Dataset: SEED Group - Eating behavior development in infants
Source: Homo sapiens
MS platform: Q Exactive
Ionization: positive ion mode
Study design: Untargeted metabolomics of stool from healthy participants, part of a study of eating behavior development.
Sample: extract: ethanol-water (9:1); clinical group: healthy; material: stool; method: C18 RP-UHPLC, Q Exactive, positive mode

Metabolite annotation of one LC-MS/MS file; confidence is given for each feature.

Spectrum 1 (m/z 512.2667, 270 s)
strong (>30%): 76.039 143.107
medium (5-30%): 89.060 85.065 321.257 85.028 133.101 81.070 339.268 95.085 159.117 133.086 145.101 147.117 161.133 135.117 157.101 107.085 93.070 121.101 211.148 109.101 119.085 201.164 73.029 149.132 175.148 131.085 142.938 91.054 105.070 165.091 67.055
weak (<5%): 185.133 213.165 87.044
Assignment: Composition C26H42NO7S+; not identified further. Class: Steroids and steroid derivatives.
Possible structures (probability): 0.12 CC(CCC(=O)NCC(=O)O)C1CCC2C3CC=C4CC(OS(=O)(=O)O)CCC4(C)C3CCC12C as [M+H]+; 0.04 CC(CCC(=O)NCC(=O)O)C1CCC2C3C(O)CC4CC(OS(=O)(=O)O)CCC4(C)C3CCC12C as [M+H-H2O]+; 0.84 something else
Annotated peaks: 67.055 = C5H7+; 73.029 = C3H5O2+; 76.039 = C2H6NO2+; 81.070 = C6H9+; 85.028 = C4H5O2+; 85.065 = C5H9O+; 87.044 = C4H7O2+; 91.054 = C7H7+; 93.070 = C7H9+; 95.085 = C7H11+; 105.070 = C8H9+; 107.085 = C8H11+; 109.101 = C8H13+; 119.085 = C9H11+; 121.101 = C9H13+; 131.085 = C10H11+; 135.117 = C10H15+; 143.107 = C8H15O2+; 145.101 = C11H13+; 147.117 = C11H15+; 149.132 = C11H17+; 157.101 = C12H13+; 159.117 = C12H15+; 161.133 = C12H17+; 165.091 = C10H13O2+; 175.148 = C13H19+; 185.133 = C14H17+; 201.164 = C15H21+; 211.148 = C16H19+; 321.257 = C24H33+; 339.268 = C24H35O+

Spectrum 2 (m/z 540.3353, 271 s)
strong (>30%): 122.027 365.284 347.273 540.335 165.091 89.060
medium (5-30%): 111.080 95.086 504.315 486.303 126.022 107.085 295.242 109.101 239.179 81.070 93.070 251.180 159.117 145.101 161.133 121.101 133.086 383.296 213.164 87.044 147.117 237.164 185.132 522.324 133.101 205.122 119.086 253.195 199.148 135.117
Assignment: Tentative composition C29H50NO6S+.
Annotated peaks: 81.070 = C6H9+; 87.044 = C4H7O2+; 93.070 = C7H9+; 95.086 = C7H11+; 107.085 = C8H11+; 109.101 = C8H13+; 111.080 = C7H11O+; 119.086 = C9H11+; 121.101 = C9H13+; 122.027 = C3H8NO2S+; 126.022 = C2H8NO3S+; 135.117 = C10H15+; 145.101 = C11H13+; 147.117 = C11H15+; 159.117 = C12H15+; 161.133 = C12H17+; 165.091 = C10H13O2+; 185.132 = C14H17+; 199.148 = C15H19+; 205.122 = C13H17O2+; 213.164 = C16H21+; 237.164 = C18H21+; 239.179 = C18H23+; 251.180 = C19H23+; 253.195 = C19H25+; 295.242 = C22H31+; 347.273 = C26H35+; 365.284 = C26H37O+; 383.296 = C26H39O2+; 486.303 = C29H44NO3S+; 504.315 = C29H46NO4S+; 522.324 = C29H48NO5S+; 540.335 = C29H50NO6S+ (precursor)

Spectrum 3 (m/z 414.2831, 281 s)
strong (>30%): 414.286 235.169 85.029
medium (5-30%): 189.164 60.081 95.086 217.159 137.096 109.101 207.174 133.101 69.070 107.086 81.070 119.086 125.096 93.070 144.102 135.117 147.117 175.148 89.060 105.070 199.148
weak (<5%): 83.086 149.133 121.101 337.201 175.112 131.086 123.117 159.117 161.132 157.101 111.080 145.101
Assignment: Lipid: CAR 15:2;O2 (C22H39NO6, [M+H]+).
Annotated peaks: 60.081 = C3H10N+; 69.070 = C5H9+; 81.070 = C6H9+; 83.086 = C6H11+; 85.029 = C4H5O2+; 93.070 = C7H9+; 95.086 = C7H11+; 105.070 = C8H9+; 107.086 = C8H11+; 109.101 = C8H13+; 111.080 = C7H11O+; 119.086 = C9H11+; 121.101 = C9H13+; 123.117 = C9H15+; 125.096 = C8H13O+; 131.086 = C10H11+; 135.117 = C10H15+; 137.096 = C9H13O+; 144.102 = C7H14NO2+; 145.101 = C11H13+; 147.117 = C11H15+; 149.133 = C11H17+; 157.101 = C12H13+; 159.117 = C12H15+; 161.132 = C12H17+; 175.112 = C12H15O+; 175.148 = C13H19+; 189.164 = C14H21+; 199.148 = C15H19+; 207.174 = C14H23O+; 217.159 = C15H21O+; 235.169 = C15H23O2+; 337.201 = C19H29O5+; 414.286 = C22H40NO6+ (precursor)

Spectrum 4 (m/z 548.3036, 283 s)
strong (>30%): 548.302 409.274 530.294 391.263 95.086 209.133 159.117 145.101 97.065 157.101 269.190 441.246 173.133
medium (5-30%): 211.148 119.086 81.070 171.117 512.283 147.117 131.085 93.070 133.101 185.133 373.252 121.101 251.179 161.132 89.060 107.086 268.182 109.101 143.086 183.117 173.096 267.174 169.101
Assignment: Composition C30H46NO6S+; not identified further.
Annotated peaks: 81.070 = C6H9+; 93.070 = C7H9+; 95.086 = C7H11+; 97.065 = C6H9O+; 107.086 = C8H11+; 109.101 = C8H13+; 119.086 = C9H11+; 121.101 = C9H13+; 131.085 = C10H11+; 143.086 = C11H11+; 145.101 = C11H13+; 147.117 = C11H15+; 157.101 = C12H13+; 159.117 = C12H15+; 161.132 = C12H17+; 169.101 = C13H13+; 171.117 = C13H15+; 173.096 = C12H13O+; 173.133 = C13H17+; 183.117 = C14H15+; 185.133 = C14H17+; 209.133 = C16H17+; 211.148 = C16H19+; 251.179 = C19H23+; 267.174 = C19H23O+; 268.182 = C19H24O+•; 269.190 = C19H25O+; 373.252 = C27H33O+; 391.263 = C27H35O2+; 409.274 = C27H37O3+; 441.246 = C27H37O3S+; 512.283 = C30H42NO4S+; 530.294 = C30H44NO5S+; 548.302 = C30H46NO6S+ (precursor)

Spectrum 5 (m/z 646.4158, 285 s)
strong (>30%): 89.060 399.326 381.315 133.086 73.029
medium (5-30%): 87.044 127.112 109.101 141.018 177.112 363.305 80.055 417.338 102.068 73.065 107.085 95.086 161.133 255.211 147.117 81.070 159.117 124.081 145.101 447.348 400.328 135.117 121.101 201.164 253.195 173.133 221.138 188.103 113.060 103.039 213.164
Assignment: Likely formula C33H56O11 ([M+NH4]+, ion C33H60NO11+). Class: Steroids and steroid derivatives.
Annotated peaks: 73.029 = C3H5O2+; 73.065 = C4H9O+; 81.070 = C6H9+; 87.044 = C4H7O2+; 89.060 = C4H9O2+; 95.086 = C7H11+; 103.039 = C4H7O3+; 107.085 = C8H11+; 109.101 = C8H13+; 113.060 = C6H9O2+; 121.101 = C9H13+; 127.112 = C8H15O+; 135.117 = C10H15+; 141.018 = C6H5O4+; 145.101 = C11H13+; 147.117 = C11H15+; 159.117 = C12H15+; 161.133 = C12H17+; 173.133 = C13H17+; 177.112 = C8H17O4+; 201.164 = C15H21+; 213.164 = C16H21+; 221.138 = C10H21O5+; 253.195 = C19H25+; 255.211 = C19H27+; 417.338 = C27H45O3+; 447.348 = C28H47O4+

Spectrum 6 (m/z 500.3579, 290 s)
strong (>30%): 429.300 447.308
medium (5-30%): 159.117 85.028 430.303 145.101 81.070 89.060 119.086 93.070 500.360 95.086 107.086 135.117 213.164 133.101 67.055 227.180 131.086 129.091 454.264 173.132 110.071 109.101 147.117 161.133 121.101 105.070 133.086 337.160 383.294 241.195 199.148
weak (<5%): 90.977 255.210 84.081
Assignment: Likely formula C27H46O7 ([M+NH4]+, ion C27H50NO7+). Class: Steroids and steroid derivatives.
Annotated peaks: 67.055 = C5H7+; 81.070 = C6H9+; 85.028 = C4H5O2+; 93.070 = C7H9+; 95.086 = C7H11+; 105.070 = C8H9+; 107.086 = C8H11+; 109.101 = C8H13+; 119.086 = C9H11+; 121.101 = C9H13+; 129.091 = C7H13O2+; 131.086 = C10H11+; 135.117 = C10H15+; 145.101 = C11H13+; 147.117 = C11H15+; 159.117 = C12H15+; 161.133 = C12H17+; 173.132 = C13H17+; 199.148 = C15H19+; 213.164 = C16H21+; 227.180 = C17H23+; 241.195 = C18H25+; 255.210 = C19H27+; 383.294 = C26H39O2+; 429.300 = C27H41O4+; 500.360 = C27H50NO7+ (precursor)

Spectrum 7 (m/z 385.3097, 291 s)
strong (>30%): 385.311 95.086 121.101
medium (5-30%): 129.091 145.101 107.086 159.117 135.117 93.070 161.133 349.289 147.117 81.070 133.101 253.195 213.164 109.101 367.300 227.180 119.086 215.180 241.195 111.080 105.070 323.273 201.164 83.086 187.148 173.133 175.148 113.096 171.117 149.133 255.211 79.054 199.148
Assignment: Composition C26H41O2+; not identified further.
Annotated peaks: 79.054 = C6H7+; 81.070 = C6H9+; 83.086 = C6H11+; 93.070 = C7H9+; 95.086 = C7H11+; 105.070 = C8H9+; 107.086 = C8H11+; 109.101 = C8H13+; 111.080 = C7H11O+; 113.096 = C7H13O+; 119.086 = C9H11+; 121.101 = C9H13+; 129.091 = C7H13O2+; 135.117 = C10H15+; 145.101 = C11H13+; 147.117 = C11H15+; 149.133 = C11H17+; 159.117 = C12H15+; 161.133 = C12H17+; 171.117 = C13H15+; 173.133 = C13H17+; 175.148 = C13H19+; 187.148 = C14H19+; 199.148 = C15H19+; 201.164 = C15H21+; 213.164 = C16H21+; 215.180 = C16H23+; 227.180 = C17H23+; 241.195 = C18H25+; 253.195 = C19H25+; 255.211 = C19H27+; 323.273 = C24H35+; 349.289 = C26H37+; 367.300 = C26H39O+; 385.311 = C26H41O2+ (precursor)

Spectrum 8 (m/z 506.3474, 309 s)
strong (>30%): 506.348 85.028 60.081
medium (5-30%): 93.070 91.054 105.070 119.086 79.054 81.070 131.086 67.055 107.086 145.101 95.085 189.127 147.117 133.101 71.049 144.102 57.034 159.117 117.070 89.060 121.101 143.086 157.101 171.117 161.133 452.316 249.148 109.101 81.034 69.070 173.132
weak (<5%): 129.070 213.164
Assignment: Composition C29H48NO6+; not identified further.
Annotated peaks: 57.034 = C3H5O+; 60.081 = C3H10N+; 67.055 = C5H7+; 69.070 = C5H9+; 71.049 = C4H7O+; 79.054 = C6H7+; 81.034 = C5H5O+; 81.070 = C6H9+; 85.028 = C4H5O2+; 91.054 = C7H7+; 93.070 = C7H9+; 95.085 = C7H11+; 105.070 = C8H9+; 107.086 = C8H11+; 109.101 = C8H13+; 117.070 = C9H9+; 119.086 = C9H11+; 121.101 = C9H13+; 129.070 = C10H9+; 131.086 = C10H11+; 143.086 = C11H11+; 144.102 = C7H14NO2+; 145.101 = C11H13+; 147.117 = C11H15+; 157.101 = C12H13+; 159.117 = C12H15+; 161.133 = C12H17+; 171.117 = C13H15+; 173.132 = C13H17+; 189.127 = C13H17O+; 213.164 = C16H21+; 249.148 = C15H21O3+; 452.316 = C29H42NO3+; 506.348 = C29H48NO6+ (precursor)

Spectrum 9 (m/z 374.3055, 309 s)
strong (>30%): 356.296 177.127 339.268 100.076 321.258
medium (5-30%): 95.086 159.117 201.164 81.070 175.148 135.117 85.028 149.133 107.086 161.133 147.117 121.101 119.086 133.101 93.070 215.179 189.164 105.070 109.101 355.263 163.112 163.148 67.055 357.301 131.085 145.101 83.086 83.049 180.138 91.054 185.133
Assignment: Tentative composition C24H40NO2+.
Possible structures (probability): 0.18 CC(CCC(N)=O)C1CCC2C3CC=C4CC(O)CCC4(C)C3CCC12C as [M+H]+; 0.05 CC(CCC(N)=O)C1CCC2C3C(O)CC4CC(O)CCC4(C)C3CCC12C as [M+H-H2O]+; 0.04 CC(CCC(N)=O)C1CCC2C3CC(O)C4CC(O)CCC4(C)C3CCC12C as [M+H-H2O]+ (in silico); 0.73 something else
Annotated peaks: 67.055 = C5H7+; 81.070 = C6H9+; 83.049 = C5H7O+; 83.086 = C6H11+; 85.028 = C4H5O2+; 91.054 = C7H7+; 93.070 = C7H9+; 95.086 = C7H11+; 100.076 = C5H10NO+; 105.070 = C8H9+; 107.086 = C8H11+; 109.101 = C8H13+; 119.086 = C9H11+; 121.101 = C9H13+; 131.085 = C10H11+; 135.117 = C10H15+; 145.101 = C11H13+; 147.117 = C11H15+; 149.133 = C11H17+; 159.117 = C12H15+; 161.133 = C12H17+; 163.112 = C11H15O+; 163.148 = C12H19+; 175.148 = C13H19+; 177.127 = C12H17O+; 180.138 = C11H18NO+; 185.133 = C14H17+; 189.164 = C14H21+; 201.164 = C15H21+; 215.179 = C16H23+; 321.258 = C24H33+; 339.268 = C24H35O+; 356.296 = C24H38NO+

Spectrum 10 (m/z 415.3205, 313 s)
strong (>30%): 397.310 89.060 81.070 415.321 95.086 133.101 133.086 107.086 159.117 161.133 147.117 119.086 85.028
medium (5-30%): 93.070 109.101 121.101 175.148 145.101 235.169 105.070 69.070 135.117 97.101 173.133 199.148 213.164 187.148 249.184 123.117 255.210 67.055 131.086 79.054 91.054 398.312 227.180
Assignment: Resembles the [M+H-H2O]+ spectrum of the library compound (CCOC(=O)CCC(C)C1CCC2C3CCC4CC(O)CCC4(C)C3CC(O)C12C, m/z 403.3207); the precursor differs by +C. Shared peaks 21, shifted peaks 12. That gives C27H43O3+. Treat the relationship as a lead only.
Annotated peaks: 67.055 = C5H7+; 69.070 = C5H9+; 79.054 = C6H7+; 81.070 = C6H9+; 91.054 = C7H7+; 93.070 = C7H9+; 95.086 = C7H11+; 105.070 = C8H9+; 107.086 = C8H11+; 109.101 = C8H13+; 119.086 = C9H11+; 121.101 = C9H13+; 123.117 = C9H15+; 131.086 = C10H11+; 135.117 = C10H15+; 145.101 = C11H13+; 147.117 = C11H15+; 159.117 = C12H15+; 161.133 = C12H17+; 173.133 = C13H17+; 175.148 = C13H19+; 187.148 = C14H19+; 199.148 = C15H19+; 213.164 = C16H21+; 227.180 = C17H23+; 235.169 = C15H23O2+; 249.184 = C16H25O2+; 255.210 = C19H27+; 397.310 = C27H41O2+; 415.321 = C27H43O3+ (precursor)

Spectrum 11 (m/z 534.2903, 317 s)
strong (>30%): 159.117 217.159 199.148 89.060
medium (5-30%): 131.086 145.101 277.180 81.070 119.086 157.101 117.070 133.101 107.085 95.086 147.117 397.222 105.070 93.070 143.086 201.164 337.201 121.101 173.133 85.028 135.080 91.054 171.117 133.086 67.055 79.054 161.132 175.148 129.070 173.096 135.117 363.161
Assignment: Likely formula C25H40O11 ([M+NH4]+, ion C25H44NO11+).
Annotated peaks: 67.055 = C5H7+; 79.054 = C6H7+; 81.070 = C6H9+; 85.028 = C4H5O2+; 89.060 = C4H9O2+; 91.054 = C7H7+; 93.070 = C7H9+; 95.086 = C7H11+; 105.070 = C8H9+; 107.085 = C8H11+; 117.070 = C9H9+; 119.086 = C9H11+; 121.101 = C9H13+; 129.070 = C10H9+; 131.086 = C10H11+; 135.080 = C9H11O+; 135.117 = C10H15+; 143.086 = C11H11+; 145.101 = C11H13+; 147.117 = C11H15+; 157.101 = C12H13+; 159.117 = C12H15+; 161.132 = C12H17+; 171.117 = C13H15+; 173.096 = C12H13O+; 173.133 = C13H17+; 175.148 = C13H19+; 199.148 = C15H19+; 201.164 = C15H21+; 217.159 = C15H21O+; 277.180 = C17H25O3+; 337.201 = C19H29O5+; 397.222 = C21H33O7+

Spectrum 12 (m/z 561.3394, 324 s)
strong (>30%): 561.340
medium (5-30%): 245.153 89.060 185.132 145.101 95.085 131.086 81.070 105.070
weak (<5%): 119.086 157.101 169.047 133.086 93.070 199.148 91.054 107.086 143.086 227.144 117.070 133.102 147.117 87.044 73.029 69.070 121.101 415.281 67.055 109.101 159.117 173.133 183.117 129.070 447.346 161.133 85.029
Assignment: Likely formula C30H50O8 ([M+Na]+, ion C30H50NaO8+).
Annotated peaks: 67.055 = C5H7+; 69.070 = C5H9+; 73.029 = C3H5O2+; 81.070 = C6H9+; 85.029 = C4H5O2+; 87.044 = C4H7O2+; 91.054 = C7H7+; 93.070 = C7H9+; 95.085 = C7H11+; 105.070 = C8H9+; 107.086 = C8H11+; 109.101 = C8H13+; 117.070 = C9H9+; 119.086 = C9H11+; 121.101 = C9H13+; 129.070 = C10H9+; 131.086 = C10H11+; 143.086 = C11H11+; 145.101 = C11H13+; 147.117 = C11H15+; 157.101 = C12H13+; 159.117 = C12H15+; 161.133 = C12H17+; 169.047 = C6H10NaO4+; 173.133 = C13H17+; 183.117 = C14H15+; 185.132 = C14H17+; 199.148 = C15H19+; 227.144 = C16H19O+; 245.153 = C16H21O2+; 415.281 = C24H40NaO4+; 561.340 = C30H50NaO8+ (precursor)

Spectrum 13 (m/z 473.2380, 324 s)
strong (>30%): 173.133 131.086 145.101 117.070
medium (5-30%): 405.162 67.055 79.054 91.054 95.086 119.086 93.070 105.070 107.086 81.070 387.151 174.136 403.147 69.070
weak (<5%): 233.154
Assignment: Composition C23H37O10+; not identified further.
Annotated peaks: 67.055 = C5H7+; 69.070 = C5H9+; 79.054 = C6H7+; 81.070 = C6H9+; 91.054 = C7H7+; 93.070 = C7H9+; 95.086 = C7H11+; 105.070 = C8H9+; 107.086 = C8H11+; 117.070 = C9H9+; 119.086 = C9H11+; 131.086 = C10H11+; 145.101 = C11H13+; 173.133 = C13H17+

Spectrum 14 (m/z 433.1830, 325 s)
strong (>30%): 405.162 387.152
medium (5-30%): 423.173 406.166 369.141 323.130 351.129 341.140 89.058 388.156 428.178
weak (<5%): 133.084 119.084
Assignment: No confident match or formula.

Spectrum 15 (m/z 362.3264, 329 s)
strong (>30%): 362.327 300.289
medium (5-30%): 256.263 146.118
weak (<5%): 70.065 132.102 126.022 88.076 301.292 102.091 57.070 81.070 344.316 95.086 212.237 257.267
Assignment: Composition C20H44NO4+; not identified further. Class: Organonitrogen compounds.
Annotated peaks: 57.070 = C4H9+; 70.065 = C4H8N+; 81.070 = C6H9+; 88.076 = C4H10NO+; 102.091 = C5H12NO+; 132.102 = C6H14NO2+; 146.118 = C7H16NO2+; 256.263 = C16H34NO+; 300.289 = C18H38NO2+; 362.327 = C20H44NO4+ (precursor)

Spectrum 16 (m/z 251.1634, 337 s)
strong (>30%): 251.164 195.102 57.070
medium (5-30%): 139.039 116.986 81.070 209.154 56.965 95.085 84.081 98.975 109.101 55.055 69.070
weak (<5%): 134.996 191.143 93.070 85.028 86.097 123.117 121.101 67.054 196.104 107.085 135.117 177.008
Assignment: Likely formula C15H22O3 ([M+H]+, ion C15H23O3+).
Possible structures for C15H22O3 [M+H]+ (probability): 0.15 3,5-Di-Tert-Butyl-4-Hydroxybenzoic Acid, CC(C)(C)c1cc(C(=O)O)cc(C(C)(C)C)c1O; 0.85 something else
Annotated peaks: 55.055 = C4H7+; 57.070 = C4H9+; 67.054 = C5H7+; 69.070 = C5H9+; 81.070 = C6H9+; 85.028 = C4H5O2+; 93.070 = C7H9+; 95.085 = C7H11+; 109.101 = C8H13+; 121.101 = C9H13+; 123.117 = C9H15+; 139.039 = C7H7O3+; 191.143 = C13H19O+; 195.102 = C11H15O3+; 209.154 = C13H21O2+; 251.164 = C15H23O3+ (precursor)

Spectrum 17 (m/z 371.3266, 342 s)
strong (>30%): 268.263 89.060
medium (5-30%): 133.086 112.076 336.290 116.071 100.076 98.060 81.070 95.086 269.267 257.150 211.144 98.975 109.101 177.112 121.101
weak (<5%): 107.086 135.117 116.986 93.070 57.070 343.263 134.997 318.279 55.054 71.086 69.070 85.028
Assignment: Composition C21H43N2O3+; not identified further.
Annotated peaks: 57.070 = C4H9+; 81.070 = C6H9+; 93.070 = C7H9+; 95.086 = C7H11+; 98.060 = C5H8NO+; 100.076 = C5H10NO+; 107.086 = C8H11+; 109.101 = C8H13+; 112.076 = C6H10NO+; 116.071 = C5H10NO2+; 121.101 = C9H13+; 135.117 = C10H15+; 268.263 = C17H34NO+; 336.290 = C21H38NO2+

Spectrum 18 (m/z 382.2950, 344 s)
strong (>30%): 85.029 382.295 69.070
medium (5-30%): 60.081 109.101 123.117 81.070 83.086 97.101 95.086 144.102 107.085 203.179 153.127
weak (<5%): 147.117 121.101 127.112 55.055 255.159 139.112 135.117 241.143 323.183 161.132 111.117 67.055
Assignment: Composition C22H40NO4+; not identified further.
Annotated peaks: 55.055 = C4H7+; 60.081 = C3H10N+; 69.070 = C5H9+; 81.070 = C6H9+; 83.086 = C6H11+; 85.029 = C4H5O2+; 95.086 = C7H11+; 97.101 = C7H13+; 107.085 = C8H11+; 109.101 = C8H13+; 121.101 = C9H13+; 123.117 = C9H15+; 127.112 = C8H15O+; 135.117 = C10H15+; 139.112 = C9H15O+; 144.102 = C7H14NO2+; 147.117 = C11H15+; 153.127 = C10H17O+; 203.179 = C15H23+; 241.143 = C13H21O4+; 255.159 = C14H23O4+; 382.295 = C22H40NO4+ (precursor)
